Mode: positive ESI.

add_spectrum(spectrumId="S1", pepmass=195.1385, z="1+", ms2={137.0965: (100, "C9H13O+ (C3H6O lost)"), 121.1014: (70, "C9H13+ (C3H6O2 lost)"), 95.0856: (58, "C7H11+"), 89.0597: 50, 109.1014: (40, "C8H13+ (C4H6O2 lost)"), 119.0858: (36, "C9H11+ (C3H8O2 lost)"), 81.0700: (35, "C6H9+"), 123.0807: (33, "C8H11O+ (C4H8O lost)"), 195.1385: (33, "precursor"), 93.0700: (31, "C7H9+"), 177.1276: (30, "C12H17O+ (H2O lost)"), 85.0649: (28, "C5H9O+"), 135.1172: (27, "C10H15+ (C2H4O2 lost)"), 179.1433: 23})
Interpretation: Composition C12H19O2+; not identified further. Retention time: 265 s.

add_spectrum(spectrumId="S2", pepmass=209.1539, z="1+", ms2={209.1539: (100, "precursor"), 151.1118: (24, "C10H15O+ (C3H6O lost)"), 57.0703: (17, "C4H9+"), 95.0856: (16, "C7H11+"), 107.0856: (16, "C8H11+"), 81.0701: (15, "C6H9+"), 153.0912: (14, "C9H13O2+ (C4H8 lost)"), 147.1172: (13, "C11H15+ (C2H6O2 lost)"), 109.0649: (13, "C7H9O+"), 123.0806: (13, "C8H11O+ (C5H10O lost)"), 121.1015: (12, "C9H13+ (C4H8O2 lost)"), 109.1014: (12, "C8H13+"), 135.1171: (12, "C10H15+ (C3H6O2 lost)"), 137.0964: (10, "C9H13O+ (C4H8O lost)")})
Interpretation: Composition C13H21O2+; not identified further. Retention time: 265 s.

add_spectrum(spectrumId="S3", pepmass=306.1912, z="1+", ms2={113.0598: (100, "C6H9O2+"), 97.0649: (47, "C6H9O+"), 101.0598: (22, "C5H9O2+"), 81.0701: (21, "C6H9+"), 95.0856: (20, "C7H11+"), 111.0806: (16, "C7H11O+"), 89.0597: (15, "C4H9O2+"), 141.1277: (15, "C9H17O+"), 67.0546: (15, "C5H7+"), 69.0702: (14, "C5H9+"), 123.1169: (14, "C9H15+"), 90.9767: 13, 99.0441: (13, "C5H7O2+"), 71.0495: (12, "C4H7O+")})
Interpretation: Likely formula C14H24O6 ([M+NH4]+, ion C14H28NO6+). Retention time: 266 s.

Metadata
MS platform: Q Exactive
Study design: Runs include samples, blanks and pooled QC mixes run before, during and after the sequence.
Run type: blank
Title: Laboratory UC Berkeley Metabolomics
